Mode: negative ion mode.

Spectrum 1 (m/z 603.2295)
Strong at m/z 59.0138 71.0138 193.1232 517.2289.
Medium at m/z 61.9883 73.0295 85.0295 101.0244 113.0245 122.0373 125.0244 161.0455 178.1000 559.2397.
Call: The ion is C27H39O15-. Confidence 0.98. Collision energy 27.5.
Assigned peaks: 559.2397 = C26H39O13- (loss of CO2) | 517.2289 = C24H37O12- (loss of C3H2O3) | 193.1232 = C12H17O2- | 178.1000 = C11H14O2-• | 161.0455 = C6H9O5- | 125.0244 = C6H5O3- | 122.0373 = C7H6O2-• | 113.0245 = C5H5O3- | 101.0244 = C4H5O3- | 85.0295 = C4H5O2- | 73.0295 = C3H5O2- | 71.0138 = C3H3O2- | 59.0138 = C2H3O2-

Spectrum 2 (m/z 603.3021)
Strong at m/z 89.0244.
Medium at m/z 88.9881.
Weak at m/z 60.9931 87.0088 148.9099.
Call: Level 4: C29H47O13-. Collision energy 27.5.
Assigned peaks: 89.0244 = C3H5O3- | 88.9881 = C2HO4-

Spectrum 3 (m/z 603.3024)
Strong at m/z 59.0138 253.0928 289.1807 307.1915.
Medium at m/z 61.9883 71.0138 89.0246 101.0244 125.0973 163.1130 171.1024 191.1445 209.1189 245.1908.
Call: The ion is C29H47O13-. Confidence 0.95. Collision energy 27.5.
Assigned peaks: 307.1915 = C18H27O4- | 289.1807 = C18H25O3- | 253.0928 = C9H17O8- | 245.1908 = C17H25O- | 209.1189 = C12H17O3- | 191.1445 = C13H19O- | 171.1024 = C9H15O3- | 163.1130 = C11H15O- | 125.0973 = C8H13O- | 101.0244 = C4H5O3- | 89.0246 = C3H5O3- | 71.0138 = C3H3O2- | 59.0138 = C2H3O2-

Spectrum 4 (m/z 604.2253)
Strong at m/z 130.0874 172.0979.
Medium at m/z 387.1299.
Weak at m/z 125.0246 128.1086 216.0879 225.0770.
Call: Formula only (level 4): ion C26H38NO15-; adduct uncertain. Collision energy 27.5.
Assigned peaks: 387.1299 = C17H23O10- | 225.0770 = C11H13O5- | 172.0979 = C8H14NO3- | 130.0874 = C6H12NO2-

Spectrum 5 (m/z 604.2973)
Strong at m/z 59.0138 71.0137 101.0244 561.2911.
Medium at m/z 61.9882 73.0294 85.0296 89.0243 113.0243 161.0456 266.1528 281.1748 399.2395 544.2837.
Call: Tentative composition C28H46NO13-. Confidence 0.76. Collision energy 27.5.
Assigned peaks: 561.2911 = C27H45O12- (loss of HNCO) | 399.2395 = C21H35O7- | 266.1528 = C15H22O4-• | 161.0456 = C6H9O5- | 113.0243 = C5H5O3- | 101.0244 = C4H5O3- | 89.0243 = C3H5O3- | 85.0296 = C4H5O2- | 73.0294 = C3H5O2- | 71.0137 = C3H3O2- | 59.0138 = C2H3O2-

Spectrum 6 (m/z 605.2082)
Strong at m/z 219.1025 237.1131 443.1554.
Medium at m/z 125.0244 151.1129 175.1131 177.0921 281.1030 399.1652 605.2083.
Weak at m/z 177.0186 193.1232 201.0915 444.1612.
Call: Tentative composition C26H37O16-. Confidence 0.60. Collision energy 27.5.
Assigned peaks: 605.2083 = C26H37O16- precursor | 443.1554 = C20H27O11- | 399.1652 = C19H27O9- | 281.1030 = C14H17O6- | 237.1131 = C13H17O4- | 219.1025 = C13H15O3- | 201.0915 = C13H13O2- | 177.0921 = C11H13O2- | 175.1131 = C12H15O- | 151.1129 = C10H15O- | 125.0244 = C6H5O3-

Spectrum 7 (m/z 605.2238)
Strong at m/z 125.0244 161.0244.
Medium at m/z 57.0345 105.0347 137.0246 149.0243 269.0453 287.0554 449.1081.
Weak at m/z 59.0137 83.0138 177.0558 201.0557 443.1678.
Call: Tentative composition C30H37O13-. Confidence 0.84. Collision energy 27.5.
Assigned peaks: 449.1081 = C21H21O11- | 287.0554 = C15H11O6- | 269.0453 = C15H9O5- | 161.0244 = C9H5O3- | 149.0243 = C8H5O3- | 137.0246 = C7H5O3- | 125.0244 = C6H5O3- | 105.0347 = C7H5O- | 59.0137 = C2H3O2- | 57.0345 = C3H5O-

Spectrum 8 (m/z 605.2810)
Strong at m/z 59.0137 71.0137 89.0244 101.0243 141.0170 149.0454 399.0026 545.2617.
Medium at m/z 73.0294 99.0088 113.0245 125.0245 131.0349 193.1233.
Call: Tentative composition C28H45O14-. Confidence 0.65. Collision energy 27.5.
Assigned peaks: 545.2617 = C26H41O12- (loss of C2H4O2) | 193.1233 = C12H17O2- | 149.0454 = C5H9O5- | 131.0349 = C5H7O4- | 125.0245 = C6H5O3- | 113.0245 = C5H5O3- | 101.0243 = C4H5O3- | 99.0088 = C4H3O3- | 89.0244 = C3H5O3- | 73.0294 = C3H5O2- | 71.0137 = C3H3O2- | 59.0137 = C2H3O2-

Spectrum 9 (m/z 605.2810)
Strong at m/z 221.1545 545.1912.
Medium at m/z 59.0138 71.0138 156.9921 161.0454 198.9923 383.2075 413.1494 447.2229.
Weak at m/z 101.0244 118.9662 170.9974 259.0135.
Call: The ion is C28H45O14-. Confidence 0.90. Collision energy 27.5.
Assigned peaks: 447.2229 = C21H35O10- | 383.2075 = C20H31O7- | 221.1545 = C14H21O2- | 161.0454 = C6H9O5- | 71.0138 = C3H3O2- | 59.0138 = C2H3O2-

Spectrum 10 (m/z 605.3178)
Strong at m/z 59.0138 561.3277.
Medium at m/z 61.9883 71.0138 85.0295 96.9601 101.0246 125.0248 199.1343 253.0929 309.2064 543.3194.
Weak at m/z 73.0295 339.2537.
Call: C29H49O13-; most likely C29H50O13 as [M-H]-. No structure assigned. Likely class: Prenol lipids. Confidence 0.92. Collision energy 27.5.
Assigned peaks: 561.3277 = C28H49O11- (loss of CO2) | 543.3194 = C28H47O10- (loss of CH2O3) | 339.2537 = C20H35O4- | 309.2064 = C18H29O4- | 253.0929 = C9H17O8- | 199.1343 = C11H19O3- | 125.0248 = C6H5O3- | 101.0246 = C4H5O3- | 85.0295 = C4H5O2- | 73.0295 = C3H5O2- | 71.0138 = C3H3O2- | 59.0138 = C2H3O2-

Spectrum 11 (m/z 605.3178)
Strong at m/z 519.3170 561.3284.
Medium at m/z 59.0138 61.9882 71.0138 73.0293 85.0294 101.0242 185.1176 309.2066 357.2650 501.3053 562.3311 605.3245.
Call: C29H49O13-; most likely C29H50O13 as [M-H]-. No structure assigned. Likely class: Prenol lipids. Confidence 0.93. Collision energy 27.5.
Assigned peaks: 605.3245 = C29H49O13- precursor | 561.3284 = C28H49O11- (loss of CO2) | 519.3170 = C26H47O10- (loss of C3H2O3) | 357.2650 = C20H37O5- | 309.2066 = C18H29O4- | 185.1176 = C10H17O3- | 101.0242 = C4H5O3- | 85.0294 = C4H5O2- | 73.0293 = C3H5O2- | 71.0138 = C3H3O2- | 59.0138 = C2H3O2-

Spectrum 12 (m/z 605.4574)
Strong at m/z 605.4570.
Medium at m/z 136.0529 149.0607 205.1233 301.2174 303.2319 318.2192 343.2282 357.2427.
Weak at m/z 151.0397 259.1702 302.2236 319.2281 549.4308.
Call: Tentative composition C40H61O4-. Confidence 0.84. Collision energy 27.5.
Assigned peaks: 605.4570 = C40H61O4- precursor | 549.4308 = C37H57O3- (loss of C3H4O) | 357.2427 = C23H33O3- | 343.2282 = C22H31O3- | 319.2281 = C20H31O3- | 318.2192 = C20H30O3-• | 301.2174 = C20H29O2- | 259.1702 = C17H23O2- | 205.1233 = C13H17O2- | 151.0397 = C8H7O3- | 149.0607 = C9H9O2- | 136.0529 = C8H8O2-•

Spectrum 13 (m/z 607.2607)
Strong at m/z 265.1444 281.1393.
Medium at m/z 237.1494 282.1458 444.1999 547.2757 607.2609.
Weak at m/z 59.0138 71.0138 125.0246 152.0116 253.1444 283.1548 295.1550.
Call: Tentative composition C27H43O15-. Confidence 0.84. Collision energy 27.5.
Assigned peaks: 607.2609 = C27H43O15- precursor | 444.1999 = C21H32O10-• | 281.1393 = C15H21O5- | 265.1444 = C15H21O4- | 253.1444 = C14H21O4- | 237.1494 = C14H21O3-

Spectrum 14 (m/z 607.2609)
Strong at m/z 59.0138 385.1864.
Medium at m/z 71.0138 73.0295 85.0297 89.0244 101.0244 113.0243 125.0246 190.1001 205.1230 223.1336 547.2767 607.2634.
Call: Tentative composition C27H43O15-. Confidence 0.82. Collision energy 27.5.
Assigned peaks: 607.2634 = C27H43O15- precursor | 385.1864 = C19H29O8- | 223.1336 = C13H19O3- | 205.1230 = C13H17O2- | 125.0246 = C6H5O3- | 113.0243 = C5H5O3- | 101.0244 = C4H5O3- | 89.0244 = C3H5O3- | 85.0297 = C4H5O2- | 73.0295 = C3H5O2- | 71.0138 = C3H3O2- | 59.0138 = C2H3O2-

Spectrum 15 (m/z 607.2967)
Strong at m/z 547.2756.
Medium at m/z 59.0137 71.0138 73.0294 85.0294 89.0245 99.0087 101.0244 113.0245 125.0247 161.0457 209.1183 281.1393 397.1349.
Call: The ion is C28H47O14-. Confidence 0.99. Collision energy 27.5.
Assigned peaks: 547.2756 = C26H43O12- (loss of C2H4O2) | 397.1349 = C15H25O12- | 281.1393 = C15H21O5- | 209.1183 = C12H17O3- | 161.0457 = C6H9O5- | 125.0247 = C6H5O3- | 113.0245 = C5H5O3- | 101.0244 = C4H5O3- | 99.0087 = C4H3O3- | 89.0245 = C3H5O3- | 85.0294 = C4H5O2- | 73.0294 = C3H5O2- | 71.0138 = C3H3O2- | 59.0137 = C2H3O2-

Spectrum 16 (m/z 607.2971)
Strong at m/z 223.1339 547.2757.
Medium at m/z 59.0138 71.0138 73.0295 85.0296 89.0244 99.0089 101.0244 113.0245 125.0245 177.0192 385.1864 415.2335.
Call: The ion is C28H47O14-. Confidence 1.00. Collision energy 27.5.
Assigned peaks: 547.2757 = C26H43O12- (loss of C2H4O2) | 415.2335 = C21H35O8- | 385.1864 = C19H29O8- | 223.1339 = C13H19O3- | 177.0192 = C9H5O4- | 125.0245 = C6H5O3- | 113.0245 = C5H5O3- | 101.0244 = C4H5O3- | 99.0089 = C4H3O3- | 89.0244 = C3H5O3- | 85.0296 = C4H5O2- | 73.0295 = C3H5O2- | 71.0138 = C3H3O2- | 59.0138 = C2H3O2-

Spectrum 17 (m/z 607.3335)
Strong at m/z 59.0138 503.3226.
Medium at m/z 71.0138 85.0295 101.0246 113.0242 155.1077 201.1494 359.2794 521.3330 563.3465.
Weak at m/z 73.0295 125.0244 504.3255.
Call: The ion is C29H51O13-. Confidence 0.95. Collision energy 27.5.
Assigned peaks: 521.3330 = C26H49O10- (loss of C3H2O3) | 503.3226 = C26H47O9- | 359.2794 = C20H39O5- | 201.1494 = C11H21O3- | 155.1077 = C9H15O2- | 125.0244 = C6H5O3- | 113.0242 = C5H5O3- | 101.0246 = C4H5O3- | 85.0295 = C4H5O2- | 73.0295 = C3H5O2- | 71.0138 = C3H3O2- | 59.0138 = C2H3O2-

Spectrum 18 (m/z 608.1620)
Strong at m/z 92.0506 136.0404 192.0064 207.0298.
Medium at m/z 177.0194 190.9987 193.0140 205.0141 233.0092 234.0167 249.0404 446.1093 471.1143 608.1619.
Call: Level 4: C27H31NO15 | [M-H]-. Collision energy 27.5.
Assigned peaks: 608.1619 = C27H30NO15- precursor | 471.1143 = C20H23O13- | 446.1093 = C21H20NO10- | 249.0404 = C12H9O6- | 234.0167 = C11H6O6-• | 207.0298 = C10H7O5- | 193.0140 = C9H5O5- | 177.0194 = C9H5O4- | 136.0404 = C7H6NO2- | 92.0506 = C6H6N-

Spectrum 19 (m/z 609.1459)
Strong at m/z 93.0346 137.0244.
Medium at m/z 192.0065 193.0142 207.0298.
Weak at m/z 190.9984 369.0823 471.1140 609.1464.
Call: C27H29O16-; most likely C27H30O16 as [M-H]-. No structure assigned. Confidence 1.00. Collision energy 27.5.
Assigned peaks: 609.1464 = C27H29O16- precursor | 471.1140 = C20H23O13- | 369.0823 = C16H17O10- | 207.0298 = C10H7O5- | 193.0142 = C9H5O5- | 137.0244 = C7H5O3- | 93.0346 = C6H5O-

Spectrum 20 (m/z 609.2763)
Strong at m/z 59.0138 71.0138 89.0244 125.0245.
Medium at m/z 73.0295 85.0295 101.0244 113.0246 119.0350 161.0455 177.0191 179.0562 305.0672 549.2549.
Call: The ion is C27H45O15-. Confidence 0.99. Collision energy 27.5.
Assigned peaks: 549.2549 = C25H41O13- (loss of C2H4O2) | 305.0672 = C15H13O7- | 179.0562 = C6H11O6- | 177.0191 = C9H5O4- | 161.0455 = C6H9O5- | 125.0245 = C6H5O3- | 119.0350 = C4H7O4- | 113.0246 = C5H5O3- | 101.0244 = C4H5O3- | 89.0244 = C3H5O3- | 85.0295 = C4H5O2- | 73.0295 = C3H5O2- | 71.0138 = C3H3O2- | 59.0138 = C2H3O2-

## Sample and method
Organism listed for the study: Ardisia japonica
Acquired on: Q Exactive
Dataset: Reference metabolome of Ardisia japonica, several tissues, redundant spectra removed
